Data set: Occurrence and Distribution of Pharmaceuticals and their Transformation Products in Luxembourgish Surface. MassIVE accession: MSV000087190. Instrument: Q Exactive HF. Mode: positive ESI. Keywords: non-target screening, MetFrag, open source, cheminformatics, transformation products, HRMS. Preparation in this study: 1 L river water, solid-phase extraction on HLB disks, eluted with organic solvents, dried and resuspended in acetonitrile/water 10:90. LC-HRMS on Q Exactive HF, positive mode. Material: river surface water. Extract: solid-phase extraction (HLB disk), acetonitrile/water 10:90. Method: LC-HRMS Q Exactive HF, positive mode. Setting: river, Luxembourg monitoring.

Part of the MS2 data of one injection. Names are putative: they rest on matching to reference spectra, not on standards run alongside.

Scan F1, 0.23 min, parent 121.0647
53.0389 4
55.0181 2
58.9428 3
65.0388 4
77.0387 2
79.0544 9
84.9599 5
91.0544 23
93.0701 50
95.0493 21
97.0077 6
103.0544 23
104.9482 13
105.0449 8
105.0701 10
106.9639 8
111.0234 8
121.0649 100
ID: Composition C8H9O+; not identified further.
Peaks:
  53.0389 C4H5+ (C4H4O lost)
  65.0388 C5H5+ (C3H4O lost)
  77.0387 C6H5+ (C2H4O lost)
  79.0544 C6H7+ (C2H2O lost)
  91.0544 C7H7+ (CH2O lost)
  93.0701 C7H9+ (CO lost)
  95.0493 C6H7O+ (C2H2 lost)
  103.0544 C8H7+ (H2O lost)
  121.0649 C8H9O+ (precursor)

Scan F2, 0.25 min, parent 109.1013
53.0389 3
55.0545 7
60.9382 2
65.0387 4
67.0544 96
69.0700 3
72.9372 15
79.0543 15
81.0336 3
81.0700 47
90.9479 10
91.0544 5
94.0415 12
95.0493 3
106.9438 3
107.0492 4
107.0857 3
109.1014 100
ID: Composition C8H13+; not identified further.
Peaks:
  55.0545 C4H7+ (C4H6 lost)
  67.0544 C5H7+ (C3H6 lost)
  79.0543 C6H7+ (C2H6 lost)
  81.0700 C6H9+ (C2H4 lost)
  109.1014 C8H13+ (precursor)

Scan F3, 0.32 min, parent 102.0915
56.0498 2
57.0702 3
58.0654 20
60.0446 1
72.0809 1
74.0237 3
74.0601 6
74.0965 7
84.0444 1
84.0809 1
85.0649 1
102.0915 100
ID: Composition C5H12NO+; not identified further.
Peaks:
  56.0498 C3H6N+ (C2H6O lost)
  57.0702 C4H9+ (CH3NO lost)
  58.0654 C3H8N+ (C2H4O lost)
  72.0809 C4H10N+ (CH2O lost)
  74.0601 C3H8NO+ (C2H4 lost)
  74.0965 C4H12N+ (CO lost)
  84.0809 C5H10N+ (H2O lost)
  102.0915 C5H12NO+ (precursor)

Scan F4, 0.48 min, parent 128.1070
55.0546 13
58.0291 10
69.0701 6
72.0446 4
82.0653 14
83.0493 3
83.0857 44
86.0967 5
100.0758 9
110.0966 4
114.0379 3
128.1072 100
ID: Composition C7H14NO+; not identified further.
Peaks:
  55.0546 C4H7+ (C3H7NO lost)
  58.0291 C2H4NO+ (C5H10 lost)
  69.0701 C5H9+ (C2H5NO lost)
  72.0446 C3H6NO+ (C4H8 lost)
  82.0653 C5H8N+ (C2H6O lost)
  83.0493 C5H7O+ (C2H7N lost)
  83.0857 C6H11+ (CH3NO lost)
  86.0967 C5H12N+ (C2H2O lost)
  100.0758 C5H10NO+ (C2H4 lost)
  110.0966 C7H12N+ (H2O lost)
  128.1072 C7H14NO+ (precursor)

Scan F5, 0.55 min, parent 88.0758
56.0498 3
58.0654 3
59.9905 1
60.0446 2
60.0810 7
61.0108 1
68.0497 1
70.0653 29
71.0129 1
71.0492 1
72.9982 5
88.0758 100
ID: Ion C4H10NO+, likely [M+H]+ of C4H9NO; structure open.
Peaks:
  56.0498 C3H6N+ (CH4O lost)
  58.0654 C3H8N+ (CH2O lost)
  60.0446 C2H6NO+ (C2H4 lost)
  60.0810 C3H10N+ (CO lost)
  70.0653 C4H8N+ (H2O lost)
  71.0492 C4H7O+ (NH3 lost)
  88.0758 C4H10NO+ (precursor)
Candidates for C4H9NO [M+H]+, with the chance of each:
  2-(1-Aziridinyl)ethanol, OCCN1CC1 0.16
  butanal oxime, CCCC=NO 0.03
  N-propylformamide, CCCNC=O 0.03
  not listed 0.78

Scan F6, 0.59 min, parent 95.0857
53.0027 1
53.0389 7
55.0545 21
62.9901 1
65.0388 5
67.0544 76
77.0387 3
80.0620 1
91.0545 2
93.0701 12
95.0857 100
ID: Composition C7H11+; not identified further.
Peaks:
  53.0389 C4H5+ (C3H6 lost)
  55.0545 C4H7+ (C3H4 lost)
  65.0388 C5H5+ (C2H6 lost)
  67.0544 C5H7+ (C2H4 lost)
  95.0857 C7H11+ (precursor)

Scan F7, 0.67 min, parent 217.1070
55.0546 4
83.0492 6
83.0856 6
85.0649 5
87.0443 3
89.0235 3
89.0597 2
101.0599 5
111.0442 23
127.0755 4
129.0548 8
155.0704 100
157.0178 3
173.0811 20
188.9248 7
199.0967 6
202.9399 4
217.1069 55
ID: Composition C10H17O5+; not identified further.
Peaks:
  83.0492 C5H7O+
  83.0856 C6H11+
  85.0649 C5H9O+
  101.0599 C5H9O2+
  111.0442 C6H7O2+
  129.0548 C6H9O3+ (C4H8O2 lost)
  155.0704 C8H11O3+ (C2H6O2 lost)
  173.0811 C8H13O4+ (C2H4O lost)
  199.0967 C10H15O4+ (H2O lost)
  217.1069 C10H17O5+ (precursor)

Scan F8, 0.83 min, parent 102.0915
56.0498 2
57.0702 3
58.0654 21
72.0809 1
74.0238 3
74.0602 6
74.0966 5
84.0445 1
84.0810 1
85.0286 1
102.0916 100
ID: Composition C5H12NO+; not identified further.
Peaks:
  56.0498 C3H6N+ (C2H6O lost)
  57.0702 C4H9+ (CH3NO lost)
  58.0654 C3H8N+ (C2H4O lost)
  72.0809 C4H10N+ (CH2O lost)
  74.0602 C3H8NO+ (C2H4 lost)
  74.0966 C4H12N+ (CO lost)
  84.0810 C5H10N+ (H2O lost)
  102.0916 C5H12NO+ (precursor)

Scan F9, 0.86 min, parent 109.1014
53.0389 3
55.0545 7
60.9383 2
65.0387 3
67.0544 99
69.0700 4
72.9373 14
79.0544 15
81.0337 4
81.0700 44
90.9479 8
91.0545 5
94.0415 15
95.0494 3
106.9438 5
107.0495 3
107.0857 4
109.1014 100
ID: Composition C8H13+; not identified further.
Peaks:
  55.0545 C4H7+ (C4H6 lost)
  67.0544 C5H7+ (C3H6 lost)
  79.0544 C6H7+ (C2H6 lost)
  81.0700 C6H9+ (C2H4 lost)
  109.1014 C8H13+ (precursor)

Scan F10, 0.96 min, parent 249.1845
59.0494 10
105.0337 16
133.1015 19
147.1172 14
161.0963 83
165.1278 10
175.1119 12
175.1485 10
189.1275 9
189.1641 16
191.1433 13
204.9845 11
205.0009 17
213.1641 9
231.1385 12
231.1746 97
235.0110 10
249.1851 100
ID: Composition C16H25O2+; not identified further.
Peaks:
  59.0494 C3H7O+
  105.0337 C7H5O+
  133.1015 C10H13+
  147.1172 C11H15+
  161.0963 C11H13O+ (C5H12O lost)
  165.1278 C11H17O+ (C5H8O lost)
  175.1119 C12H15O+ (C4H10O lost)
  175.1485 C13H19+ (C3H6O2 lost)
  189.1275 C13H17O+ (C3H8O lost)
  189.1641 C14H21+ (C2H4O2 lost)
  191.1433 C13H19O+ (C3H6O lost)
  213.1641 C16H21+ (2 H2O lost)
  231.1746 C16H23O+ (H2O lost)
  249.1851 C16H25O2+ (precursor)

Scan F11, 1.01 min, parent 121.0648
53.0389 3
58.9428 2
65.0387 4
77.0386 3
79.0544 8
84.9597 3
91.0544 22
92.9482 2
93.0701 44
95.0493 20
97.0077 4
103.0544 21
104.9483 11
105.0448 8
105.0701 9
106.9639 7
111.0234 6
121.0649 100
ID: Composition C8H9O+; not identified further.
Peaks:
  53.0389 C4H5+ (C4H4O lost)
  65.0387 C5H5+ (C3H4O lost)
  77.0386 C6H5+ (C2H4O lost)
  79.0544 C6H7+ (C2H2O lost)
  91.0544 C7H7+ (CH2O lost)
  93.0701 C7H9+ (CO lost)
  95.0493 C6H7O+ (C2H2 lost)
  103.0544 C8H7+ (H2O lost)
  121.0649 C8H9O+ (precursor)

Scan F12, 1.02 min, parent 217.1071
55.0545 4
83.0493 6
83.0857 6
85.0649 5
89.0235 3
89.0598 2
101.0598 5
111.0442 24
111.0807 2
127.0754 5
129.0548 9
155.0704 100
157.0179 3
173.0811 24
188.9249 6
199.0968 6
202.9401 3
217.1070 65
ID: Composition C10H17O5+; not identified further.
Peaks:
  83.0493 C5H7O+
  83.0857 C6H11+
  85.0649 C5H9O+
  101.0598 C5H9O2+
  111.0442 C6H7O2+
  127.0754 C7H11O2+ (C3H6O3 lost)
  129.0548 C6H9O3+ (C4H8O2 lost)
  155.0704 C8H11O3+ (C2H6O2 lost)
  173.0811 C8H13O4+ (C2H4O lost)
  199.0968 C10H15O4+ (H2O lost)
  217.1070 C10H17O5+ (precursor)

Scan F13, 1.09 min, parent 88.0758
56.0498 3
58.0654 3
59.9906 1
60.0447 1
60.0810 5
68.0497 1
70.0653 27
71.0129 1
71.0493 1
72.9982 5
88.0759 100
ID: Ion C4H10NO+, likely [M+H]+ of C4H9NO; structure open.
Peaks:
  56.0498 C3H6N+ (CH4O lost)
  58.0654 C3H8N+ (CH2O lost)
  60.0447 C2H6NO+ (C2H4 lost)
  60.0810 C3H10N+ (CO lost)
  70.0653 C4H8N+ (H2O lost)
  71.0493 C4H7O+ (NH3 lost)
  88.0759 C4H10NO+ (precursor)
Candidates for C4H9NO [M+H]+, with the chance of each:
  2-(1-Aziridinyl)ethanol, OCCN1CC1 0.16
  butanal oxime, CCCC=NO 0.03
  N-propylformamide, CCCNC=O 0.03
  not listed 0.78

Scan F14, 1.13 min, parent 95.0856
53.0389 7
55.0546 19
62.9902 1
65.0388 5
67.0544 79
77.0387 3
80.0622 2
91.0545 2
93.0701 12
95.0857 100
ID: Composition C7H11+; not identified further.
Peaks:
  53.0389 C4H5+ (C3H6 lost)
  55.0546 C4H7+ (C3H4 lost)
  65.0388 C5H5+ (C2H6 lost)
  67.0544 C5H7+ (C2H4 lost)
  95.0857 C7H11+ (precursor)

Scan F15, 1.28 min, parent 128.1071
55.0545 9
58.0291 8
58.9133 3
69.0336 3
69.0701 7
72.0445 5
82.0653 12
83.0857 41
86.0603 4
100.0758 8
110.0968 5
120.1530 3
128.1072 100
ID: Composition C7H14NO+; not identified further.
Peaks:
  55.0545 C4H7+ (C3H7NO lost)
  58.0291 C2H4NO+ (C5H10 lost)
  69.0336 C4H5O+ (C3H9N lost)
  69.0701 C5H9+ (C2H5NO lost)
  72.0445 C3H6NO+ (C4H8 lost)
  82.0653 C5H8N+ (C2H6O lost)
  83.0857 C6H11+ (CH3NO lost)
  86.0603 C4H8NO+ (C3H6 lost)
  100.0758 C5H10NO+ (C2H4 lost)
  110.0968 C7H12N+ (H2O lost)
  128.1072 C7H14NO+ (precursor)

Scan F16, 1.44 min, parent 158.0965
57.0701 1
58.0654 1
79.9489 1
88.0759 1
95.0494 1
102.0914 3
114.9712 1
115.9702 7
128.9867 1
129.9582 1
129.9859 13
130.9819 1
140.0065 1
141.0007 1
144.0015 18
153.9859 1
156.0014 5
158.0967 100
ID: Not annotated.

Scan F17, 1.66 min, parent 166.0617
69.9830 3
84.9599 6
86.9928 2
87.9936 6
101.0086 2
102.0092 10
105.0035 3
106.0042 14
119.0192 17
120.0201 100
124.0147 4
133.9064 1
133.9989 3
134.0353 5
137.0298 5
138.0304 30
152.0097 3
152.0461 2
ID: Ion C7H8N3O2+, likely [M+H]+ of C7H7N3O2; structure open.
Peaks:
  106.0042 C4N3O+ (C3H8O lost)
  134.0353 C6H4N3O+ (CH4O lost)
  138.0304 C5H4N3O2+ (C2H4 lost)

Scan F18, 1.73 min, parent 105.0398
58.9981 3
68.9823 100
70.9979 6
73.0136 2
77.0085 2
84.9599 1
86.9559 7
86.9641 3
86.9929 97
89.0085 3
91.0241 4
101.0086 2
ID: Not annotated.

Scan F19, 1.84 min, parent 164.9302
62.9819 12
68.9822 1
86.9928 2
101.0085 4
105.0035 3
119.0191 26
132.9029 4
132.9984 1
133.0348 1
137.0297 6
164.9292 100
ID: No confident match or formula.

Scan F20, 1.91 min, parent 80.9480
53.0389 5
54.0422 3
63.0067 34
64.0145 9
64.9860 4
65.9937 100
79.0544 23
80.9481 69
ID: No annotation.

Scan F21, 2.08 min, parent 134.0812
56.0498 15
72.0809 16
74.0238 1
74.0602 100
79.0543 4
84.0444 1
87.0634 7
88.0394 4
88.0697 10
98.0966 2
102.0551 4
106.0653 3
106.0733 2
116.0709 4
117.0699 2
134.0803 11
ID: Unassigned.

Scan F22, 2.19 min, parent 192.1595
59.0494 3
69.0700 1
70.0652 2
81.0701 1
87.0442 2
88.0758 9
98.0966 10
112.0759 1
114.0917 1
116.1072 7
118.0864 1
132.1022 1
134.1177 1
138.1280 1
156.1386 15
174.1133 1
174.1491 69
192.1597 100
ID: Neutral formula C9H21NO3 ([M+H]+); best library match Triisopropanolamine, SMILES C(C)(O)CN(CC(C)O)CC(C)O.
Peaks:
  59.0494 C3H7O+
  81.0701 C6H9+
  98.0966 C6H12N+ (C3H10O3 lost)
  114.0917 C6H12NO+ (C3H10O2 lost)
  116.1072 C6H14NO+ (C3H8O2 lost)
  138.1280 C9H16N+ (3 H2O lost)
  156.1386 C9H18NO+ (2 H2O lost)
  174.1491 C9H20NO2+ (H2O lost)
  192.1597 C9H22NO3+ (precursor)

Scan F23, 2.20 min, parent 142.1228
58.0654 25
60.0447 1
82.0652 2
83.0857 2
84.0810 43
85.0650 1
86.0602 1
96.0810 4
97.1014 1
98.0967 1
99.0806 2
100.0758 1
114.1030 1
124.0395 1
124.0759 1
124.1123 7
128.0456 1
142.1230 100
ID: Composition C8H16NO+; not identified further.
Peaks:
  58.0654 C3H8N+ (C5H8O lost)
  83.0857 C6H11+ (C2H5NO lost)
  84.0810 C5H10N+ (C3H6O lost)
  96.0810 C6H10N+ (C2H6O lost)
  99.0806 C6H11O+ (C2H5N lost)
  124.1123 C8H14N+ (H2O lost)
  142.1230 C8H16NO+ (precursor)

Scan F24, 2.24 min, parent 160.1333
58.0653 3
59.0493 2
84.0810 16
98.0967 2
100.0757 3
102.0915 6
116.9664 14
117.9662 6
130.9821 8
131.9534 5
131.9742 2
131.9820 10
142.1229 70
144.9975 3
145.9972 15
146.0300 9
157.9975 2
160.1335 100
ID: Composition C8H18NO2+; not identified further.
Peaks:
  58.0653 C3H8N+
  84.0810 C5H10N+ (C3H8O2 lost)
  102.0915 C5H12NO+ (C3H6O lost)
  142.1229 C8H16NO+ (H2O lost)
  160.1335 C8H18NO2+ (precursor)

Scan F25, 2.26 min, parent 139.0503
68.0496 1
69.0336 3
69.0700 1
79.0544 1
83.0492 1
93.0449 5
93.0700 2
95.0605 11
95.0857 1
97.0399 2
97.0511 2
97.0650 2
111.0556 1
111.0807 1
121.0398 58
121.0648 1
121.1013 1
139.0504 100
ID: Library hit: Urocanic acid; C6H6N2O2; [M+H]+; O=C(O)C=Cc1cnc[nH]1. (Organoheterocyclic compounds / Azoles).
Peaks:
  68.0496 C4H6N+ (C2HNO2 lost)
  93.0449 C5H5N2+ (CH2O2 lost)
  95.0605 C5H7N2+ (CO2 lost)
  97.0399 C4H5N2O+ (C2H2O lost)
  121.0398 C6H5N2O+ (H2O lost)
  139.0504 C6H7N2O2+ (precursor)

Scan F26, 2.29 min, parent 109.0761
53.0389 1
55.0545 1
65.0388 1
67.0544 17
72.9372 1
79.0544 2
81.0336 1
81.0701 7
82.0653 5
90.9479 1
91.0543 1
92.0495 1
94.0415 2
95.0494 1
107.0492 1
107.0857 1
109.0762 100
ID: Composition C6H9N2+; not identified further. Likely class: Diazines.
Peaks:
  53.0389 C4H5+ (C2H4N2 lost)
  55.0545 C4H7+ (C2H2N2 lost)
  65.0388 C5H5+ (CH4N2 lost)
  67.0544 C5H7+ (CH2N2 lost)
  82.0653 C5H8N+ (HCN lost)
  109.0762 C6H9N2+ (precursor)

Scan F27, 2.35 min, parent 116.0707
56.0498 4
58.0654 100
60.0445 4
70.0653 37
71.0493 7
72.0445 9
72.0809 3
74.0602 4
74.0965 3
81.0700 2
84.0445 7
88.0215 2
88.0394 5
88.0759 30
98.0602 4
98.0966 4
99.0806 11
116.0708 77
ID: Composition C5H10NO2+; not identified further.
Peaks:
  56.0498 C3H6N+ (C2H4O2 lost)
  58.0654 C3H8N+ (C2H2O2 lost)
  60.0445 C2H6NO+ (C3H4O lost)
  70.0653 C4H8N+ (CH2O2 lost)
  71.0493 C4H7O+ (CH3NO lost)
  72.0445 C3H6NO+ (C2H4O lost)
  84.0445 C4H6NO+ (CH4O lost)
  88.0394 C3H6NO2+ (C2H4 lost)
  88.0759 C4H10NO+ (CO lost)
  116.0708 C5H10NO2+ (precursor)

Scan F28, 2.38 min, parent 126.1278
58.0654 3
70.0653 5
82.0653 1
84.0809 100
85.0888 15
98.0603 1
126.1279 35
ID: Composition C8H16N+; not identified further. Likely class: Organonitrogen compounds.
Peaks:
  70.0653 C4H8N+ (C4H8 lost)
  84.0809 C5H10N+ (C3H6 lost)
  126.1279 C8H16N+ (precursor)
Candidates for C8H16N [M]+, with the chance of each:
  dimethyl-bis(prop-2-enyl)azanium, C=CC[N+](C)(C)CC=C 0.40
  not listed 0.60

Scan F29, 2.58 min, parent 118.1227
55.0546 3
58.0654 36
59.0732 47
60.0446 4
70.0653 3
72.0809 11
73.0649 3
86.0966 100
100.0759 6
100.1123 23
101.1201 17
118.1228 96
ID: Composition C6H16NO+; not identified further.
Peaks:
  58.0654 C3H8N+ (C3H8O lost)
  60.0446 C2H6NO+ (C4H10 lost)
  72.0809 C4H10N+ (C2H6O lost)
  86.0966 C5H12N+ (CH4O lost)
  100.1123 C6H14N+ (H2O lost)
  118.1228 C6H16NO+ (precursor)
Candidates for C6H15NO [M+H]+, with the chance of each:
  N,N-diethylethanamine oxide, CC[N+]([O-])(CC)CC 0.10
  not listed 0.90
